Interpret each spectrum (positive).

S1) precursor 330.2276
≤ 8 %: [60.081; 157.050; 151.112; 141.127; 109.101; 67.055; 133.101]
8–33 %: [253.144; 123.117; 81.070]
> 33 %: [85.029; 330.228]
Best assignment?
Lipid: CAR 10:1;O (C17H31NO5, [M+H]+). Elutes at 183 s.
Assigned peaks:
330.228: precursor
253.144: C14H21O4+ (C3H11NO lost)
157.050: C7H9O4+ (C10H23NO lost)
151.112: C10H15O+ (C7H17NO4 lost)
141.127: C9H17O+ (C8H15NO4 lost)
123.117: C9H15+
109.101: C8H13+
85.029: C4H5O2+
81.070: C6H9+
60.081: C3H10N+

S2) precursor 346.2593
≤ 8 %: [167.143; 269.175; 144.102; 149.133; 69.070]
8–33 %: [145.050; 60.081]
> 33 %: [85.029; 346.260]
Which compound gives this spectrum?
Level 3: CAR 11:0;O | C18H35NO5 | [M+H]+. Elutes at 221 s.
Assigned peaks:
346.260: precursor
269.175: C15H25O4+ (C3H11NO lost)
167.143: C11H19O+ (C7H17NO4 lost)
145.050: C6H9O4+
144.102: C7H14NO2+
85.029: C4H5O2+
60.081: C3H10N+

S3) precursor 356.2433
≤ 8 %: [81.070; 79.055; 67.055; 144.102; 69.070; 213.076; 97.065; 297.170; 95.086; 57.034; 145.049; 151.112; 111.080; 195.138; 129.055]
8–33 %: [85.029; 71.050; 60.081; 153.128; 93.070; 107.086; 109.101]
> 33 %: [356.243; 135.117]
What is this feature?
CAR 12:2;O, C19H33NO5, [M+H]+; acylcarnitine by its class-specific fragments. Elutes at 217 s.
Assigned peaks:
356.243: precursor
297.170: C16H25O5+ (C3H9N lost)
213.076: C10H13O5+ (C9H21N lost)
153.128: C10H17O+
151.112: C10H15O+
145.049: C6H9O4+
144.102: C7H14NO2+
135.117: C10H15+
111.080: C7H11O+
109.101: C8H13+
107.086: C8H11+
97.065: C6H9O+
95.086: C7H11+
93.070: C7H9+
85.029: C4H5O2+
81.070: C6H9+
79.055: C6H7+
71.050: C4H7O+
69.070: C5H9+
67.055: C5H7+
60.081: C3H10N+
57.034: C3H5O+

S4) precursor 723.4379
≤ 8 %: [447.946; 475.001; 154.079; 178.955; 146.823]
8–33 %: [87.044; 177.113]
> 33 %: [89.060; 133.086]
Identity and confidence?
[M+H]+ of C32H66O17: HO-PEG16-OH, OCCOCCOCCOCCOCCOCCOCCOCCOCCOCCOCCOCCOCCOCCOCCOCCO. Elutes at 179 s.
Assigned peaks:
177.113: C8H17O4+ (*CCOCCOCCOCCO)
133.086: C6H13O3+ (*CCOCCOCCO)
89.060: C4H9O2+ (*CCOCCO)
87.044: C4H7O2+
Chance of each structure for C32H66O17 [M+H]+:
HO-PEG16-OH, OCCOCCOCCOCCOCCOCCOCCOCCOCCOCCOCCOCCOCCOCCOCCOCCO: 93%
other: 7%

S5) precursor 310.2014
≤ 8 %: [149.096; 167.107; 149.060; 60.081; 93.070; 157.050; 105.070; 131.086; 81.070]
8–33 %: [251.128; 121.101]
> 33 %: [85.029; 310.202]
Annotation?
[M+H]+ of CAR 10:3, C17H27NO4 (rule-based lipid annotation). Elutes at 198 s.
Assigned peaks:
310.202: precursor
251.128: C14H19O4+ (C3H9N lost)
167.107: C10H15O2+ (C7H13NO2 lost)
157.050: C7H9O4+ (C10H19N lost)
149.096: C10H13O+ (C7H15NO3 lost)
149.060: C9H9O2+ (C8H19NO2 lost)
121.101: C9H13+ (C8H15NO4 lost)
93.070: C7H9+
85.029: C4H5O2+
60.081: C3H10N+

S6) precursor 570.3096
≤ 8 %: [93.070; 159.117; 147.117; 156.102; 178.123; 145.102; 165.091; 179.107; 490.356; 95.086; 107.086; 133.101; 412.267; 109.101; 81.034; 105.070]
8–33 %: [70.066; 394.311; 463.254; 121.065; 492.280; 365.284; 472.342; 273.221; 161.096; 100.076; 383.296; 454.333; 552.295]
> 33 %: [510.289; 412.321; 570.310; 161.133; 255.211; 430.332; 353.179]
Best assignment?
Likely formula C29H47NO8S ([M+H]+, ion C29H48NO8S+). Elutes at 211 s.
Assigned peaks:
570.310: precursor
510.289: C27H44NO6S+ (C2H4O2 lost)
492.280: C27H42NO5S+ (C2H6O3 lost)
472.342: C29H46NO4+ (H2O4S lost)
430.332: C27H44NO3+ (C2H4O5S lost)
412.321: C27H42NO2+ (C2H6O6S lost)
412.267: C26H38NOS+ (C3H10O7 lost)
394.311: C27H40NO+ (C2H8O7S lost)
383.296: C26H39O2+ (C3H9NO6S lost)
365.284: C26H37O+
353.179: C19H29O4S+
273.221: C19H29O+
255.211: C19H27+
179.107: C11H15O2+
178.123: C11H16NO+
165.091: C10H13O2+
161.133: C12H17+
161.096: C11H13O+
159.117: C12H15+
156.102: C8H14NO2+
147.117: C11H15+
145.102: C11H13+
133.101: C10H13+
121.065: C8H9O+
109.101: C8H13+
107.086: C8H11+
105.070: C8H9+
100.076: C5H10NO+
95.086: C7H11+
93.070: C7H9+
81.034: C5H5O+
70.066: C4H8N+

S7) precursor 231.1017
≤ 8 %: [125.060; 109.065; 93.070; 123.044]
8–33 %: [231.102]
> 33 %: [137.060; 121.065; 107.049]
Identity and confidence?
The ion is C14H15O3+. Class: Stilbenes. Elutes at 191 s.
Assigned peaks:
231.102: precursor
137.060: C8H9O2+ (C6H6O lost)
125.060: C7H9O2+ (C7H6O lost)
121.065: C8H9O+ (C6H6O2 lost)
109.065: C7H9O+ (C7H6O2 lost)
107.049: C7H7O+ (C7H8O2 lost)

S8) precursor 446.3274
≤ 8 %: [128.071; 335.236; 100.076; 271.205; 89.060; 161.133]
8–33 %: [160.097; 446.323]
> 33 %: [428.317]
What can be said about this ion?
The ion is C27H44NO4+. Elutes at 215 s.
Assigned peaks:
446.323: precursor
428.317: C27H42NO3+ (H2O lost)
335.236: C24H31O+ (C3H13NO3 lost)
160.097: C7H14NO3+
128.071: C6H10NO2+
100.076: C5H10NO+

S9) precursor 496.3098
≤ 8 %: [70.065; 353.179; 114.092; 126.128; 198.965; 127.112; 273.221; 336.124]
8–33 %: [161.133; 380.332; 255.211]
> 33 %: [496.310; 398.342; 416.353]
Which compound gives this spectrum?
Likely formula C27H45NO5S ([M+H]+, ion C27H46NO5S+). Elutes at 220 s.
Assigned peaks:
496.310: precursor
416.353: C27H46NO2+ (SO3 lost)
398.342: C27H44NO+ (H2O4S lost)
353.179: C19H29O4S+ (C8H17NO lost)
255.211: C19H27+
161.133: C12H17+
126.128: C8H16N+
114.092: C6H12NO+
70.065: C4H8N+
Chance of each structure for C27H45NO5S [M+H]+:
CC1CCC2(NC1)OC1CC3C4CCC5CC(OS(=O)(=O)O)CCC5(C)C4CCC3(C)C1C2C (in silico): 19%
other: 81%

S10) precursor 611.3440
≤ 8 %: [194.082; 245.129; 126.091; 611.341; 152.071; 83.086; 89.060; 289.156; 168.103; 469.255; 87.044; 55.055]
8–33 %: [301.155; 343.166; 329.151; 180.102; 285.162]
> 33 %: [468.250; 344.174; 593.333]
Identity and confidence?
Likely formula C33H46N4O7 ([M+H]+, ion C33H47N4O7+). Elutes at 198 s.
Assigned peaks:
611.341: precursor
593.333: C33H45N4O6+ (H2O lost)
468.250: C26H34N3O5+ (C7H13NO2 lost)
344.174: C19H24N2O4+•
343.166: C19H23N2O4+
329.151: C18H21N2O4+
301.155: C17H21N2O3+
245.129: C14H17N2O2+
194.082: C10H12NO3+
180.102: C10H14NO2+
152.071: C8H10NO2+
126.091: C7H12NO+

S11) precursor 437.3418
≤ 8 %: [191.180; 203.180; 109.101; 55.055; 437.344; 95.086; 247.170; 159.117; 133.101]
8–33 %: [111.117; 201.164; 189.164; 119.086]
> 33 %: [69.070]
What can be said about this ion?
The ion is C30H45O2+. Elutes at 219 s.
Assigned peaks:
437.344: precursor
203.180: C15H23+
201.164: C15H21+
191.180: C14H23+
189.164: C14H21+
119.086: C9H11+
111.117: C8H15+
109.101: C8H13+
69.070: C5H9+
55.055: C4H7+

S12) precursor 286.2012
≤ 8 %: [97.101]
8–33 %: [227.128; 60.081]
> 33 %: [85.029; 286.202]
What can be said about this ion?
The ion is C15H28NO4+. Elutes at 184 s.
Assigned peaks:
286.202: precursor
227.128: C12H19O4+ (C3H9N lost)
97.101: C7H13+ (C8H15NO4 lost)
85.029: C4H5O2+
60.081: C3H10N+

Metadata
Organism: Homo sapiens
Instrument: Q Exactive
Preparation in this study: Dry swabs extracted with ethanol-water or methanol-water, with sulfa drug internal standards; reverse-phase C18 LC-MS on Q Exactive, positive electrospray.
Clinical group: Staphylococcus aureus device infection
Time: day 5
Method: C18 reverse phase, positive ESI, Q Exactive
Material: feces swab
Extract: ethanol-water (9:1)
Treatment: bacteriophage therapy with antibiotics
Study: Bacteriophage
